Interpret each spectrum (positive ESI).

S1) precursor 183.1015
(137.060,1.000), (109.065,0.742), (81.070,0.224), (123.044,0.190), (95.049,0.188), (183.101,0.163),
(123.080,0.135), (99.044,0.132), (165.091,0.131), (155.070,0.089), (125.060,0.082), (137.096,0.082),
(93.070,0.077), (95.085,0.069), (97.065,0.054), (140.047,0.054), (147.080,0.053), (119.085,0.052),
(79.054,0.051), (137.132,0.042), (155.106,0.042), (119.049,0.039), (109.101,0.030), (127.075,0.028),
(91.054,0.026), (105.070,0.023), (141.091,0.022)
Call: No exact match. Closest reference: Terrein, CCCC1CC(=O)C(=O)C1=O ([M+H]+ 155.0703), shifted by +28.0313 (+C2H4). So [M+H]+ of C10H14O3. The formula is firmer than the structure. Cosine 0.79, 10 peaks. Retention time: 200 s.
Peak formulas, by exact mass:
  183.101: C10H15O3+ (precursor)
  165.091: C10H13O2+ (loss of H2O)
  155.106: C9H15O2+ (loss of CO)
  155.070: C8H11O3+ (loss of C2H4)
  147.080: C10H11O+ (loss of 2 H2O)
  137.096: C9H13O+ (loss of CH2O2)
  137.060: C8H9O2+ (loss of C2H6O)
  127.075: C7H11O2+ (loss of C3H4O)
  123.080: C8H11O+ (loss of C2H4O2)
  119.085: C9H11+ (loss of CH2O2 + H2O)
  119.049: C8H7O+ (loss of C2H8O2)
  109.101: C8H13+ (loss of C2H2O3)
  109.065: C7H9O+ (loss of C3H6O2)
  95.049: C6H7O+ (loss of C4H8O2)
  93.070: C7H9+ (loss of C3H6O3)
  91.054: C7H7+ (loss of C3H8O3)
  81.070: C6H9+
  79.054: C6H7+

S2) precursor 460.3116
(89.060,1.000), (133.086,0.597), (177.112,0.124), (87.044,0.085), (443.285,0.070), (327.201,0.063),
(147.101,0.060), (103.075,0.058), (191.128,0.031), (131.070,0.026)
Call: Likely formula C20H42O10 ([M+NH4]+, ion C20H46NO10+). Retention time: 177 s.
Peak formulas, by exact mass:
  443.285: C20H43O10+ (loss of NH3)
  327.201: C14H31O8+
  177.112: C8H17O4+
  147.101: C7H15O3+
  133.086: C6H13O3+
  103.075: C5H11O2+
  89.060: C4H9O2+
  87.044: C4H7O2+

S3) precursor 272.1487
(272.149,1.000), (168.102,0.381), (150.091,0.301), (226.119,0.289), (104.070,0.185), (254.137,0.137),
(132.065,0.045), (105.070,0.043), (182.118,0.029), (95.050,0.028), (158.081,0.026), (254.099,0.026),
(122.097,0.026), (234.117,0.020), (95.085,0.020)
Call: Likely formula C13H21NO5 ([M+H]+, ion C13H22NO5+). Retention time: 31 s.
Structure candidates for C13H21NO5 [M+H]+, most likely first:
  CC1(C)CC(=O)C(C=NC(CO)(CO)CO)=C(O)C1: 0.40
  not listed: 0.60
Peak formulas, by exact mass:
  272.149: C13H22NO5+ (precursor)
  226.119: C12H18O4+•
  182.118: C10H16NO2+ (loss of C3H6O3)
  168.102: C9H14NO2+
  158.081: C7H12NO3+
  150.091: C9H12NO+
  132.065: C5H10NO3+
  122.097: C8H12N+
  105.070: C8H9+
  104.070: C4H10NO2+
  95.085: C7H11+
  95.050: C6H7O+

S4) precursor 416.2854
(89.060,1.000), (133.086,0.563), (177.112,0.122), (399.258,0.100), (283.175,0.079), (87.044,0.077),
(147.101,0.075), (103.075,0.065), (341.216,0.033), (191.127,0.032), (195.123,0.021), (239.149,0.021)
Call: Likely formula C18H38O9 ([M+NH4]+, ion C18H42NO9+). Likely class: Organooxygen compounds. Retention time: 171 s.
Structure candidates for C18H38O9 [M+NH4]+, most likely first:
  CC(O)COC(C)COCCOCCOCCOCCOCCOCCO (in silico): 0.13
  COCCOCCOCCOCCOCCOCCOCCOCCCO: 0.05
  COCCOCCOCCOCCOCCOCCOCCOCCOC: 0.05
  CC(CO)OCC(C)OCCOCCOCCOCCOCCOCCO (in silico): 0.03
  not listed: 0.74
Peak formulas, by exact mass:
  399.258: C18H39O9+ (loss of NH3)
  283.175: C12H27O7+
  177.112: C8H17O4+
  147.101: C7H15O3+
  133.086: C6H13O3+
  103.075: C5H11O2+
  89.060: C4H9O2+
  87.044: C4H7O2+

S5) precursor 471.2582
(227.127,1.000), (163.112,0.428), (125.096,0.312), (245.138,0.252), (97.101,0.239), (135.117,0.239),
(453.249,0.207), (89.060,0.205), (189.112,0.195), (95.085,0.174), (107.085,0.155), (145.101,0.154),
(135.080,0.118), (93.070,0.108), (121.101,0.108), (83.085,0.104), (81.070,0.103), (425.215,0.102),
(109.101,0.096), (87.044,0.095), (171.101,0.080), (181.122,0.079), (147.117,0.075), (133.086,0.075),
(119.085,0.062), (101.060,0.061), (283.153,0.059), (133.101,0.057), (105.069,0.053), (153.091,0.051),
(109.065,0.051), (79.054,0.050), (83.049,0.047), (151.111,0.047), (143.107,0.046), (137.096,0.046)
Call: Ion formula probably C24H39O9+. Retention time: 286 s.
Peak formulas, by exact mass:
  453.249: C24H37O8+ (loss of H2O)
  283.153: C15H23O5+
  245.138: C12H21O5+
  227.127: C12H19O4+
  189.112: C9H17O4+
  181.122: C11H17O2+
  171.101: C9H15O3+
  163.112: C11H15O+
  153.091: C9H13O2+
  151.111: C10H15O+
  147.117: C11H15+
  145.101: C11H13+
  143.107: C8H15O2+
  137.096: C9H13O+
  135.117: C10H15+
  135.080: C9H11O+
  133.101: C10H13+
  133.086: C6H13O3+
  125.096: C8H13O+
  121.101: C9H13+
  119.085: C9H11+
  109.101: C8H13+
  109.065: C7H9O+
  107.085: C8H11+
  105.069: C8H9+
  101.060: C5H9O2+
  97.101: C7H13+
  95.085: C7H11+
  93.070: C7H9+
  89.060: C4H9O2+
  87.044: C4H7O2+
  83.085: C6H11+
  83.049: C5H7O+
  81.070: C6H9+
  79.054: C6H7+

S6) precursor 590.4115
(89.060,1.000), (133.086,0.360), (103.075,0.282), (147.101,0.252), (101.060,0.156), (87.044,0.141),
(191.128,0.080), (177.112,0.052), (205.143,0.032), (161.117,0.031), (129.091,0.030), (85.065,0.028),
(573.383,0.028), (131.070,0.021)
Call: Likely formula C27H56O12 ([M+NH4]+, ion C27H60NO12+). Likely class: Organooxygen compounds. Retention time: 220 s.
Peak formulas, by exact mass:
  191.128: C9H19O4+
  177.112: C8H17O4+
  147.101: C7H15O3+
  133.086: C6H13O3+
  103.075: C5H11O2+
  101.060: C5H9O2+
  89.060: C4H9O2+
  87.044: C4H7O2+

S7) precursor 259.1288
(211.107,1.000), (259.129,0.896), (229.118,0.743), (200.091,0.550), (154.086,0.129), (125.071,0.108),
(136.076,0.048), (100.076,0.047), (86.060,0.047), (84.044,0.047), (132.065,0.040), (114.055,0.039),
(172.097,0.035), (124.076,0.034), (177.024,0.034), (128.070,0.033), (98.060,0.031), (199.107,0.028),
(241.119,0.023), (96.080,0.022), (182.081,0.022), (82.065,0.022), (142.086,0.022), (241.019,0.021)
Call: Ion formula probably C11H19N2O5+. Retention time: 24 s.
Peak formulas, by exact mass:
  259.129: C11H19N2O5+ (precursor)
  229.118: C10H17N2O4+ (loss of CH2O)
  211.107: C10H15N2O3+ (loss of CH4O2)
  200.091: C9H14NO4+ (loss of C2H5NO)
  154.086: C8H12NO2+
  136.076: C8H10NO+
  132.065: C5H10NO3+
  125.071: C6H9N2O+
  100.076: C5H10NO+
  86.060: C4H8NO+
  84.044: C4H6NO+

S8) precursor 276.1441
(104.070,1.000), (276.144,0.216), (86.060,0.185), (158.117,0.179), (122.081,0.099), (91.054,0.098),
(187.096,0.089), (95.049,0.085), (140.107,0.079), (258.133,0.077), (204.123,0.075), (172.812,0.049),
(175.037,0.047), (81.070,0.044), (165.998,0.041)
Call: The ion is C12H22NO6+. Retention time: 43 s.
Peak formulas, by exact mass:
  276.144: C12H22NO6+ (precursor)
  258.133: C12H20NO5+ (loss of H2O)
  204.123: C9H18NO4+ (loss of C3H4O2)
  187.096: C9H15O4+ (loss of C3H7NO2)
  158.117: C8H16NO2+
  140.107: C8H14NO+
  122.081: C4H12NO3+
  104.070: C4H10NO2+
  95.049: C6H7O+
  91.054: C7H7+
  86.060: C4H8NO+
  81.070: C6H9+

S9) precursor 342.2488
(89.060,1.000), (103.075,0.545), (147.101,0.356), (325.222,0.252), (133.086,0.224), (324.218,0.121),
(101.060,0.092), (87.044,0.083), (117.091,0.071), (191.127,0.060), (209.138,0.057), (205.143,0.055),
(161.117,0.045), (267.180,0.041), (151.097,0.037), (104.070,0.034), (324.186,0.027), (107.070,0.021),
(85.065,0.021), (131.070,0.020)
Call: Likely formula C15H32O7 ([M+NH4]+, ion C15H36NO7+). Retention time: 170 s.
Peak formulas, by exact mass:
  325.222: C15H33O7+ (loss of NH3)
  267.180: C12H27O6+ (loss of C3H9NO)
  209.138: C9H21O5+
  161.117: C8H17O3+
  147.101: C7H15O3+
  133.086: C6H13O3+
  117.091: C6H13O2+
  103.075: C5H11O2+
  101.060: C5H9O2+
  89.060: C4H9O2+
  87.044: C4H7O2+

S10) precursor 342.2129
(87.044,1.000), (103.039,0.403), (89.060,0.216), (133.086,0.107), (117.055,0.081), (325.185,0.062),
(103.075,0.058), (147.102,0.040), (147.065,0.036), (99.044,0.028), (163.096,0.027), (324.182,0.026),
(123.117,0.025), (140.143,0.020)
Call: Likely formula C14H28O8 ([M+NH4]+, ion C14H32NO8+). Retention time: 158 s.
Structure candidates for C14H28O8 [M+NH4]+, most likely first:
  COCCOCCOCCOCCOCCOCC(=O)OC: 0.19
  formylmethyl hexaethylene glycol, O=CCOCCOCCOCCOCCOCCOCCO: 0.04
  COC(=O)CCOCCOCCOCCOCCOCCO: 0.04
  not listed: 0.73
Peak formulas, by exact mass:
  325.185: C14H29O8+ (loss of NH3)
  147.102: C7H15O3+
  133.086: C6H13O3+
  117.055: C5H9O3+
  103.075: C5H11O2+
  103.039: C4H7O3+
  89.060: C4H9O2+
  87.044: C4H7O2+

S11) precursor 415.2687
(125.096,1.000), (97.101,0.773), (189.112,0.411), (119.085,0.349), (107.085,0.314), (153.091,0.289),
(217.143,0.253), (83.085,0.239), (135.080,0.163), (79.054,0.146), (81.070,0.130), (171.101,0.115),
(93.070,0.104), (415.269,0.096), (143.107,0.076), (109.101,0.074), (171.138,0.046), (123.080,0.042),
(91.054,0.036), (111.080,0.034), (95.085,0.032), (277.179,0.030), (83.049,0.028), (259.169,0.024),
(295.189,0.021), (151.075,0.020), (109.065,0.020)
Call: Ion formula probably C22H39O7+. Another ion of the same compound would help confirm this. Retention time: 323 s.
Peak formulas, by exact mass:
  415.269: C22H39O7+ (precursor)
  217.143: C11H21O4+
  189.112: C9H17O4+
  171.138: C10H19O2+
  171.101: C9H15O3+
  153.091: C9H13O2+
  143.107: C8H15O2+
  135.080: C9H11O+
  125.096: C8H13O+
  123.080: C8H11O+
  119.085: C9H11+
  109.101: C8H13+
  107.085: C8H11+
  97.101: C7H13+
  93.070: C7H9+
  83.085: C6H11+
  81.070: C6H9+
  79.054: C6H7+

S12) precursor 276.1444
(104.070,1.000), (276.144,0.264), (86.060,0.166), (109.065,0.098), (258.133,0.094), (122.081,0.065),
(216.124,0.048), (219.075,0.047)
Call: Ion formula probably C12H22NO6+. Retention time: 68 s.
Peak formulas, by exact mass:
  276.144: C12H22NO6+ (precursor)
  258.133: C12H20NO5+ (loss of H2O)
  216.124: C10H18NO4+ (loss of C2H4O2)
  122.081: C4H12NO3+
  109.065: C7H9O+
  104.070: C4H10NO2+
  86.060: C4H8NO+

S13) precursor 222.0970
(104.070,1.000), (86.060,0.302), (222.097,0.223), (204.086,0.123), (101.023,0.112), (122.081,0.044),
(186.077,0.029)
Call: Likely formula C8H15NO6 ([M+H]+, ion C8H16NO6+). Likely class: Carboxylic acids and derivatives. Retention time: 23 s.
Structure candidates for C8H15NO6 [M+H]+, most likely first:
  NC(CO)(CO)COC(=O)CCC(=O)O (in silico): 0.12
  4-[bis(2-hydroxyethyl)amino]oxy-4-oxobutanoic acid, O=C(O)CCC(=O)ON(CCO)CCO: 0.06
  O=C(O)CCC(=O)NC(CO)(CO)CO: 0.05
  NC(CCOC(=O)CCC(=O)O)C(O)O (in silico): 0.03
  not listed: 0.74
Peak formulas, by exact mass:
  222.097: C8H16NO6+ (precursor)
  204.086: C8H14NO5+ (loss of H2O)
  122.081: C4H12NO3+
  104.070: C4H10NO2+
  101.023: C4H5O3+
  86.060: C4H8NO+

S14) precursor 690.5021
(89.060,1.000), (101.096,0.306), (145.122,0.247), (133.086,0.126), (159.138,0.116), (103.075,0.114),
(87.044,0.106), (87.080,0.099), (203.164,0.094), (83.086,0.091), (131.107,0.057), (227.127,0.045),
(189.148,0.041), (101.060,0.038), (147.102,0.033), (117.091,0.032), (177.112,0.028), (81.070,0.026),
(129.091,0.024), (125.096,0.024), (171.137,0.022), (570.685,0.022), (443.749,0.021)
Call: Likely formula C33H68O13 ([M+NH4]+, ion C33H72NO13+). Likely class: Organooxygen compounds. Retention time: 300 s.
Peak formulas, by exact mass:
  227.127: C12H19O4+
  203.164: C11H23O3+
  189.148: C10H21O3+
  159.138: C9H19O2+
  145.122: C8H17O2+
  133.086: C6H13O3+
  131.107: C7H15O2+
  103.075: C5H11O2+
  101.096: C6H13O+
  89.060: C4H9O2+
  87.080: C5H11O+
  87.044: C4H7O2+
  83.086: C6H11+

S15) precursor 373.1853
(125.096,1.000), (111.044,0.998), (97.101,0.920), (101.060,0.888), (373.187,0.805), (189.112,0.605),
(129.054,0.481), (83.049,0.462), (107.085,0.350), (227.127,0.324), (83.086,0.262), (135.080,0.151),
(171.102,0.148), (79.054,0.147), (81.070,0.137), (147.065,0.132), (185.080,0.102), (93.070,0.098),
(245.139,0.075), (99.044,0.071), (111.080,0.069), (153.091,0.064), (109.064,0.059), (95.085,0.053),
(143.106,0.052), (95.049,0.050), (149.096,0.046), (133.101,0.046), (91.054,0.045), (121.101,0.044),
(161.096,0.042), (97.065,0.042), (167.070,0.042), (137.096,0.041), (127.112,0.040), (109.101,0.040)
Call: The ion is C18H29O8+. Another ion of the same compound would help confirm this. Retention time: 224 s.
Peak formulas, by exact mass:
  373.187: C18H29O8+ (precursor)
  245.139: C12H21O5+
  227.127: C12H19O4+
  189.112: C9H17O4+
  185.080: C9H13O4+
  171.102: C9H15O3+
  167.070: C9H11O3+
  161.096: C11H13O+
  153.091: C9H13O2+
  149.096: C10H13O+
  147.065: C6H11O4+
  143.106: C8H15O2+
  137.096: C9H13O+
  135.080: C9H11O+
  133.101: C10H13+
  129.054: C6H9O3+
  125.096: C8H13O+
  121.101: C9H13+
  111.080: C7H11O+
  111.044: C6H7O2+
  109.064: C7H9O+
  107.085: C8H11+
  101.060: C5H9O2+
  99.044: C5H7O2+
  97.101: C7H13+
  97.065: C6H9O+
  95.085: C7H11+
  95.049: C6H7O+
  93.070: C7H9+
  91.054: C7H7+
  83.086: C6H11+
  83.049: C5H7O+
  81.070: C6H9+
  79.054: C6H7+

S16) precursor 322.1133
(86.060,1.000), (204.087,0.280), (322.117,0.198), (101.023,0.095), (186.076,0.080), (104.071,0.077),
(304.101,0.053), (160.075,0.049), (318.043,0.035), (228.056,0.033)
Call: Precursor ion composition C12H20NO9+; no structure assigned. Retention time: 28 s.
Peak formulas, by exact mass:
  204.087: C8H14NO5+
  186.076: C8H12NO4+
  160.075: C10H10NO+
  104.071: C4H10NO2+
  101.023: C4H5O3+
  86.060: C4H8NO+

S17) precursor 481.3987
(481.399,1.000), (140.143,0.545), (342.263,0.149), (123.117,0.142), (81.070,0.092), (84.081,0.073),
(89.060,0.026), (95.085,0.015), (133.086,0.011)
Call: Level 2: Bis(2,2,6,6-tetramethyl-4-piperidyl)sebacate | C28H52N2O4 | [M+H]+ | CC1(C)CC(OC(=O)CCCCCCCCC(=O)OC2CC(C)(C)NC(C)(C)C2)CC(C)(C)N1. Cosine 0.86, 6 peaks. Retention time: 213 s.
Peak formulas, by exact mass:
  481.399: C28H53N2O4+ (precursor)
  342.263: C19H36NO4+ (*OC(=O)CCCCCCCCC(=O)OC1CC(C)(C)NC(C)(C)C1)
  140.143: C9H18N+ (*C1CC(C)(C)NC(C)(C)C1)
  123.117: C9H15+
  84.081: C5H10N+ tetrahydropyridinium (piperidine type)
  81.070: C6H9+

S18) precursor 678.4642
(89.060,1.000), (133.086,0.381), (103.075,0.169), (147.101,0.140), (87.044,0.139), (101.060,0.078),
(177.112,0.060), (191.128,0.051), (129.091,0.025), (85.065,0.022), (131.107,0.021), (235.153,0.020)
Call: Likely formula C31H64O14 ([M+NH4]+, ion C31H68NO14+). Retention time: 225 s.
Peak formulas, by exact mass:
  191.128: C9H19O4+
  177.112: C8H17O4+
  147.101: C7H15O3+
  133.086: C6H13O3+
  103.075: C5H11O2+
  101.060: C5H9O2+
  89.060: C4H9O2+
  87.044: C4H7O2+

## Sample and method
Study organism: Homo sapiens
MS platform: Q Exactive
Material: surface swab
Extract: ethanol
Setting: house
Title: Homechem LCMS data
Repository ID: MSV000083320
